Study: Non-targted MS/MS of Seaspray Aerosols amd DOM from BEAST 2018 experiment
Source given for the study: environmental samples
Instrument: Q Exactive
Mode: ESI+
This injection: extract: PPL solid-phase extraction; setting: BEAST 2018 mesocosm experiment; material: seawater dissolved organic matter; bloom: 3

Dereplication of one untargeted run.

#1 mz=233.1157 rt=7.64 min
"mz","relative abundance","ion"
"233.1158","1.000","precursor"
"215.1395","0.062",""
"215.1053","0.304","C14H15O2+ (loss of H2O)"
"205.1209","0.188","C13H17O2+ (loss of CO)"
"187.1463","0.066",""
"187.1105","0.594","C13H15O+ (loss of CH2O2)"
"173.1313","0.069",""
"173.0949","0.138","C12H13O+ (loss of C2H4O2)"
"172.0871","0.078","C12H12O+•"
"169.0999","0.063","C13H13+ (loss of CH2O2 + H2O)"
"163.1106","0.118","C11H15O+ (loss of C3H2O2)"
"159.1158","0.442","C12H15+ (loss of C2H2O3)"
"159.0797","0.096","C11H11O+ (loss of C3H6O2)"
"149.0951","0.265","C10H13O+ (loss of C4H4O2)"
"145.1002","0.130","C11H13+ (loss of C3H4O3)"
"131.0846","0.145","C10H11+ (loss of C4H6O3)"
"121.1004","0.059","C9H13+ (loss of C5H4O3)"
"121.0639","0.060","C8H9O+ (loss of C6H8O2)"
"119.0847","0.079","C9H11+ (loss of C5H6O3)"
"117.0690","0.065","C9H9+ (loss of C5H8O3)"
"105.0692","0.094","C8H9+ (loss of C6H8O3)"
"95.0485","0.084","C6H7O+ (loss of C8H10O2)"
Call: Composition C14H17O3+; not identified further.

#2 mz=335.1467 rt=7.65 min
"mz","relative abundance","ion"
"335.1457","0.541","precursor"
"317.1727","0.253",""
"317.1359","0.148","C18H21O5+ (loss of H2O)"
"299.1624","0.109",""
"289.1778","0.105",""
"271.1677","0.131",""
"221.0796","0.106","C12H13O4+ (loss of C6H10O2)"
"161.0951","0.088","C11H13O+ (loss of C7H10O5)"
"159.1158","0.091","C12H15+ (loss of C6H8O6)"
"149.0224","1.000","C8H5O3+ (loss of C10H18O3)"
"145.1003","0.117","C11H13+ (loss of C7H10O6)"
"133.1003","0.087","C10H13+"
"121.1003","0.089","C9H13+"
"119.0846","0.109","C9H11+"
"109.1004","0.089","C8H13+"
"109.0640","0.088","C7H9O+"
"107.0848","0.100","C8H11+"
"105.0692","0.089","C8H9+"
"101.0591","0.262","C5H9O2+"
"95.0849","0.097","C7H11+"
"93.0693","0.088","C7H9+"
"83.0487","0.120","C5H7O+"
Call: Composition C18H23O6+; not identified further.

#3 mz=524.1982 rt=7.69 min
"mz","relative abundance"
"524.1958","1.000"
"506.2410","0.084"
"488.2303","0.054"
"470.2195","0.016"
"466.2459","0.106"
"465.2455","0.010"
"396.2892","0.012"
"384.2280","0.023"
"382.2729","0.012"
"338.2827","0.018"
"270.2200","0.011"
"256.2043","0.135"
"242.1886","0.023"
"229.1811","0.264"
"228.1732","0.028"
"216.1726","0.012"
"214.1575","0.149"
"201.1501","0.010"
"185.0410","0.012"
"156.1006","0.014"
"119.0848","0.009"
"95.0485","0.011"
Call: Unknown.

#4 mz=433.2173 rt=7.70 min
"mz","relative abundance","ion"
"433.2155","1.000","precursor"
"366.1625","0.110","C17H27NaO7+•"
"334.1729","0.213","C17H27NaO5+•"
"232.0898","0.031",""
"215.0872","0.026","C8H16NaO5+"
"200.1003","0.020",""
"171.0616","0.278","C6H12NaO4+"
"155.0668","0.314","C6H12NaO3+"
"142.0590","0.037",""
"141.0512","0.046","C5H10NaO3+"
"133.1005","0.018","C10H13+"
"127.0357","0.203","C4H8NaO3+"
"121.1004","0.018","C9H13+"
"119.0848","0.020","C9H11+"
"113.0565","0.048","C4H10NaO2+"
"112.0487","0.050",""
"111.0409","0.057","C4H8NaO2+"
"110.0330","0.022",""
"107.0846","0.017","C8H11+"
"95.0848","0.017","C7H11+"
"83.0099","0.113","C2H4NaO2+"
"81.0695","0.017","C6H9+"
Call: Likely formula C22H34O7 ([M+Na]+, ion C22H34NaO7+). This ion alone may not settle the call.

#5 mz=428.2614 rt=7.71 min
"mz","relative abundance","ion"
"393.2246","0.102","C22H33O6+ (loss of H2O + NH3)"
"311.1831","0.351","C17H27O5+ (loss of C5H11NO2)"
"305.1731","0.034",""
"271.1519","0.079","C14H23O5+ (loss of C8H15NO2)"
"267.1573","1.000","C15H23O4+ (loss of C7H15NO3)"
"223.1312","0.048","C13H19O3+"
"205.1208","0.056","C13H17O2+"
"177.1110","0.036",""
"167.1055","0.052","C10H15O2+"
"165.0898","0.044","C10H13O2+"
"161.0950","0.138","C11H13O+"
"141.0899","0.033",""
"135.0794","0.165","C9H11O+"
"133.0850","0.196","C6H13O3+"
"133.0639","0.025",""
"127.0745","0.023",""
"123.1159","0.033",""
"123.0795","0.063","C8H11O+"
"121.0639","0.067","C8H9O+"
"95.0848","0.047","C7H11+"
"89.0591","0.280","C4H9O2+"
Call: Likely formula C22H34O7 ([M+NH4]+, ion C22H38NO7+).

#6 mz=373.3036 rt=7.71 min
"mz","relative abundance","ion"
"373.3037","0.084","precursor"
"356.2763","0.023",""
"355.2933","0.127","C20H39N2O3+ (loss of H2O)"
"355.1883","0.024",""
"338.2021","0.023",""
"337.2826","0.101","C20H37N2O2+ (loss of 2 H2O)"
"319.2721","0.030",""
"157.0979","0.021",""
"141.0645","0.027",""
"133.0958","0.034",""
"116.0698","0.086","C5H10NO2+"
"115.0858","1.000","C5H11N2O+"
Call: Likely formula C20H40N2O4 ([M+H]+, ion C20H41N2O4+). Class: Carboxylic acids and derivatives.

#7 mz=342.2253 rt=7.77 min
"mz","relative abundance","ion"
"307.1883","1.000","C18H27O4+ (loss of H2O + NH3)"
"307.1594","0.024",""
"289.1779","0.154","C18H25O3+ (loss of 2 H2O + NH3)"
"235.1312","0.047",""
"209.0795","0.125",""
"201.1260","0.046",""
"195.1002","0.036",""
"183.1003","0.093","C10H15O3+ (loss of C8H17NO2)"
"169.1213","0.025",""
"165.0899","0.171","C10H13O2+ (loss of C8H19NO3)"
"147.0793","0.034",""
"143.1057","0.521","C8H15O2+ (loss of C10H17NO3)"
"125.0952","0.114","C8H13O+"
"121.0640","0.116","C8H9O+"
"121.0276","0.056","C7H5O2+"
"107.0848","0.033",""
"107.0484","0.020",""
"97.1005","0.267","C7H13+"
"89.0592","0.039",""
"83.0851","0.111","C6H11+"
Call: Likely formula C18H28O5 ([M+NH4]+, ion C18H32NO5+).

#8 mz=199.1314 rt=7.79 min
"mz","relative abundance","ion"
"181.1210","0.457","C11H17O2+ (loss of H2O)"
"167.1055","0.048","C10H15O2+ (loss of CH4O)"
"163.1106","0.287","C11H15O+ (loss of 2 H2O)"
"158.1528","0.132",""
"153.1263","0.073","C10H17O+ (loss of CH2O2)"
"145.1001","0.212","C11H13+ (loss of 3 H2O)"
"139.1107","0.052","C9H15O+ (loss of C2H4O2)"
"139.0744","0.045","C8H11O2+ (loss of C3H8O)"
"135.1158","0.249","C10H15+ (loss of CH2O2 + H2O)"
"135.0795","0.135","C9H11O+ (loss of C2H8O2)"
"127.0744","0.037",""
"125.0588","0.218","C7H9O2+ (loss of C4H10O)"
"121.1003","0.052","C9H13+ (loss of C2H6O3)"
"111.0796","0.034",""
"111.0432","1.000","C6H7O2+ (loss of C5H12O)"
"109.1005","0.038",""
"107.0848","0.169","C8H11+ (loss of C3H8O3)"
"95.0848","0.112","C7H11+ (loss of C4H8O3)"
"93.0692","0.084","C7H9+ (loss of C4H10O3)"
"85.0643","0.045","C5H9O+ (loss of C6H10O2)"
"83.0487","0.048","C5H7O+ (loss of C6H12O2)"
"81.0695","0.038",""
Call: Composition C11H19O3+; not identified further.

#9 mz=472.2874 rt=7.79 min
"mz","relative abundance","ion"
"437.2501","0.073","C24H37O7+ (loss of H2O + NH3)"
"355.2094","0.195","C19H31O6+ (loss of C5H11NO2)"
"315.1788","0.055","C16H27O6+ (loss of C8H15NO2)"
"311.1833","1.000","C17H27O5+ (loss of C7H15NO3)"
"267.1583","0.052","C15H23O4+"
"223.1315","0.098","C13H19O3+"
"205.1211","0.107","C13H17O2+"
"187.1103","0.042","C13H15O+"
"177.1109","0.063","C8H17O4+"
"167.1051","0.051","C10H15O2+"
"165.0899","0.040",""
"161.0950","0.253","C11H13O+"
"135.0794","0.145","C9H11O+"
"133.0999","0.046","C10H13+"
"133.0850","0.226","C6H13O3+"
"133.0639","0.061","C9H9O+"
"123.0796","0.073","C8H11O+"
"121.0641","0.080","C8H9O+"
"95.0849","0.059","C7H11+"
"89.0591","0.377","C4H9O2+"
"87.0434","0.052","C4H7O2+"
"81.0695","0.039",""
Call: Likely formula C24H38O8 ([M+NH4]+, ion C24H42NO8+).

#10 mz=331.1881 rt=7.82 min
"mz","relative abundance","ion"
"331.1888","1.000","precursor"
"313.1789","0.301",""
"313.1423","0.109",""
"285.1840","0.147","C19H25O2+ (loss of CH2O2)"
"271.1671","0.119","C18H23O2+ (loss of C2H4O2)"
"271.1076","0.242",""
"267.1726","0.111","C19H23O+ (loss of CH2O2 + H2O)"
"203.1052","0.478","C13H15O2+ (loss of C7H12O2)"
"161.0949","0.116","C11H13O+ (loss of C9H14O3)"
"159.1160","0.100","C12H15+ (loss of C8H12O4)"
"159.0792","0.100","C11H11O+ (loss of C9H16O3)"
"153.0901","0.099","C9H13O2+ (loss of C11H14O2)"
"145.1003","0.099","C11H13+ (loss of C9H14O4)"
"135.0793","0.102","C9H11O+ (loss of C11H16O3)"
"125.0952","0.107","C8H13O+"
"121.1004","0.123","C9H13+"
"119.0847","0.123","C9H11+"
"109.0641","0.126","C7H9O+"
"107.0848","0.173","C8H11+"
"105.0692","0.109","C8H9+"
"95.0848","0.102","C7H11+"
"93.0692","0.103","C7H9+"
Call: Composition C20H27O4+; not identified further.

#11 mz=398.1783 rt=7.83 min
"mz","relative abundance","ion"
"363.2160","0.021",""
"249.0742","0.274","C13H13O5+ (loss of C6H15NO3)"
"149.0224","0.797","C8H5O3+"
"119.0695","0.306","C5H11O3+"
"115.0746","1.000","C6H11O2+"
"101.0591","0.900","C5H9O2+"
"97.0641","0.079","C6H9O+"
"83.0487","0.077","C5H7O+"
Call: Likely formula C19H24O8 ([M+NH4]+, ion C19H28NO8+).

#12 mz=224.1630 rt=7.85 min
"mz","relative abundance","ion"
"224.1629","1.000","precursor"
"206.1524","0.766","C13H20NO+ (loss of H2O)"
"180.1369","0.018",""
"178.1571","0.015",""
"178.1211","0.051","C11H16NO+ (loss of C2H6O)"
"164.1057","0.245","C10H14NO+ (loss of C3H8O)"
"163.0980","0.038",""
"152.1058","0.044","C9H14NO+ (loss of C4H8O)"
"150.0901","0.031","C9H12NO+ (loss of C4H10O)"
"148.0744","0.019",""
"136.0746","0.022",""
Call: Likely formula C13H21NO2 ([M+H]+, ion C13H22NO2+).

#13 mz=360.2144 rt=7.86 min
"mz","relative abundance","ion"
"360.2163","0.449","precursor"
"342.2044","0.350","C21H28NO3+ (loss of H2O)"
"276.1574","0.125","C16H22NO3+ (loss of C5H8O)"
"258.1472","0.096","C16H20NO2+ (loss of C5H10O2)"
"85.0643","1.000","C5H9O+"
Call: Composition C21H30NO4+; not identified further.

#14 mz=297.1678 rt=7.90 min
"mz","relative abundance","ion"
"297.1676","0.070","precursor"
"279.1584","0.089",""
"261.1469","0.394","C16H21O3+ (loss of 2 H2O)"
"243.1364","0.145","C16H19O2+ (loss of 3 H2O)"
"237.1452","0.041",""
"235.1675","0.053","C15H23O2+ (loss of CH2O3)"
"233.1523","0.051","C15H21O2+ (loss of CH2O2 + H2O)"
"219.1366","0.090","C14H19O2+ (loss of C2H6O3)"
"195.1000","0.049","C11H15O3+ (loss of C5H10O2)"
"193.1210","1.000","C12H17O2+ (loss of C4H8O3)"
"187.1105","0.047","C13H15O+ (loss of C3H10O4)"
"177.0898","0.045","C11H13O2+ (loss of C5H12O3)"
"173.0948","0.032",""
"165.1263","0.038",""
"159.0794","0.034",""
"151.0743","0.137","C9H11O2+ (loss of C7H14O3)"
"149.0951","0.037",""
"135.0794","0.040",""
"121.1003","0.030",""
"109.0641","0.160","C7H9O+ (loss of C9H16O4)"
"93.0693","0.033",""
"85.0643","0.052","C5H9O+"
Call: Composition C16H25O5+; not identified further.

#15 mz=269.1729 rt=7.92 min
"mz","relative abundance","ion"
"269.1723","0.057","precursor"
"251.1623","0.418","C15H23O3+ (loss of H2O)"
"209.1521","1.000","C13H21O2+ (loss of C2H4O2)"
"195.1001","0.136","C11H15O3+ (loss of C4H10O)"
"191.1416","0.160","C13H19O+ (loss of C2H6O3)"
"173.1314","0.061","C13H17+ (loss of C2H8O4)"
"165.1262","0.134","C11H17O+ (loss of C4H8O3)"
"163.1468","0.052","C12H19+ (loss of C3H6O4)"
"149.1314","0.062","C11H17+ (loss of C4H8O4)"
"149.0953","0.043","C10H13O+ (loss of C5H12O3)"
"147.1158","0.039",""
"145.1001","0.039",""
"135.0792","0.059","C9H11O+ (loss of C6H14O3)"
"131.0847","0.043","C10H11+ (loss of C5H14O4)"
"125.0952","0.079","C8H13O+ (loss of C7H12O3)"
"123.0793","0.039",""
"121.1002","0.055","C9H13+ (loss of C6H12O4)"
"121.0639","0.138","C8H9O+ (loss of C7H16O3)"
"109.1004","0.041","C8H13+ (loss of C7H12O4)"
"107.0848","0.087","C8H11+ (loss of C7H14O4)"
"95.0848","0.061","C7H11+ (loss of C8H14O4)"
"93.0693","0.049","C7H9+ (loss of C8H16O4)"
Call: Likely formula C15H24O4 ([M+H]+, ion C15H25O4+).

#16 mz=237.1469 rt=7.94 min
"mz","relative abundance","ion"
"237.1469","0.452","precursor"
"219.1366","1.000","C14H19O2+ (loss of H2O)"
"201.1259","0.176","C14H17O+ (loss of 2 H2O)"
"195.1365","0.105","C12H19O2+ (loss of C2H2O)"
"191.1417","0.987","C13H19O+ (loss of CH2O2)"
"179.1054","0.171",""
"177.1260","0.161","C12H17O+ (loss of C2H4O2)"
"177.0899","0.272","C11H13O2+ (loss of C3H8O)"
"173.1314","0.185","C13H17+ (loss of CH2O2 + H2O)"
"159.1158","0.122","C12H15+ (loss of C2H6O3)"
"149.1315","0.133","C11H17+ (loss of C3H4O3)"
"149.0951","0.170","C10H13O+ (loss of C4H8O2)"
"135.1157","0.110","C10H15+ (loss of C4H6O3)"
"135.0794","0.135","C9H11O+ (loss of C5H10O2)"
"133.1001","0.107","C10H13+ (loss of C4H8O3)"
"123.0795","0.104","C8H11O+ (loss of C6H10O2)"
"121.1003","0.188","C9H13+ (loss of C5H8O3)"
"111.1160","0.158",""
"109.1004","0.147","C8H13+ (loss of C6H8O3)"
"107.0848","0.184","C8H11+ (loss of C6H10O3)"
"95.0848","0.124","C7H11+ (loss of C7H10O3)"
"93.0693","0.102","C7H9+ (loss of C7H12O3)"
Call: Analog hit: Terrecyclic Acid | C=C1C(=O)CC2C3CCC(C(=O)O)C12CC3(C)C | [M+H]+ | delta -12.0000 | -C. Ion C14H21O3+, neutral C14H20O3. Treat the relationship as a lead only.

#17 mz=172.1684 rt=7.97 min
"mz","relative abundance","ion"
"172.1684","1.000","precursor"
"148.9760","0.052",""
"130.9655","0.017",""
"130.1581","0.166","C8H20N+ (loss of C2H2O)"
"125.9601","0.015",""
"116.1062","0.172","C6H14NO+ (loss of C4H8)"
"107.9496","0.007",""
Call: Likely formula C10H21NO ([M+H]+, ion C10H22NO+). Class: Carboxylic acids and derivatives.
Structure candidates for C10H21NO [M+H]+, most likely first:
N,N-Dibutylacetamide, CCCCN(CCCC)C(C)=O, p=0.17
not listed, p=0.83

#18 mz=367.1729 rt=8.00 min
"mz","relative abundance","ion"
"349.1623","0.034",""
"235.0948","0.112","C13H15O4+ (loss of C6H12O3)"
"161.0949","0.023",""
"149.0950","0.024",""
"149.0224","1.000","C8H5O3+"
"147.0795","0.022",""
"145.1002","0.021",""
"135.0796","0.022",""
"133.1002","0.023",""
"121.1003","0.023",""
"119.0848","0.023",""
"115.0746","0.596","C6H11O2+"
"107.0848","0.033",""
"105.0903","0.087","C5H13O2+"
"105.0693","0.023",""
"97.0642","0.071","C6H9O+"
"95.0849","0.030",""
"93.0692","0.023",""
"87.0799","0.083","C5H11O+"
"81.0696","0.022",""
Call: Composition C19H27O7+; not identified further.

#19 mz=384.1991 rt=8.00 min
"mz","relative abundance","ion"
"367.2091","0.027",""
"349.2352","0.026",""
"349.1991","0.040",""
"349.1620","0.096","C19H25O6+ (loss of H2O + NH3)"
"331.1879","0.023",""
"289.1413","0.022",""
"235.0950","0.177","C13H15O4+ (loss of C6H15NO3)"
"215.1054","0.033",""
"149.0224","1.000","C8H5O3+"
"123.1161","0.031",""
"121.0642","0.022",""
"117.0538","0.102","C5H9O3+"
"115.0746","0.673","C6H11O2+"
"109.1007","0.023",""
"105.0904","0.110","C5H13O2+"
"97.0641","0.063","C6H9O+"
"87.0799","0.102","C5H11O+"
Call: Likely formula C19H26O7 ([M+NH4]+, ion C19H30NO7+).

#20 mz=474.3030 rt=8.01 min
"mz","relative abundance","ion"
"457.2757","0.063","C24H41O8+ (loss of NH3)"
"439.2662","1.000","C24H39O7+ (loss of H2O + NH3)"
"421.2559","0.079","C24H37O6+ (loss of 2 H2O + NH3)"
"351.2143","0.084",""
"315.1777","0.127","C16H27O6+ (loss of C8H17NO2)"
"307.1889","0.078",""
"209.1158","0.409","C12H17O3+"
"201.1259","0.054","C14H17O+"
"169.1212","0.368","C10H17O2+"
"165.0899","0.315","C10H13O2+"
"147.0794","0.120","C10H11O+"
"143.1057","0.265","C8H15O2+"
"133.0850","0.457","C6H13O3+"
"125.0952","0.163","C8H13O+"
"121.0639","0.657","C8H9O+"
"107.0848","0.060","C8H11+"
"99.0434","0.117","C5H7O2+"
"97.1005","0.363","C7H13+"
"93.0692","0.087","C7H9+"
"89.0591","0.502","C4H9O2+"
"87.0435","0.083","C4H7O2+"
"83.0851","0.215","C6H11+"
Call: Likely formula C24H40O8 ([M+NH4]+, ion C24H44NO8+).
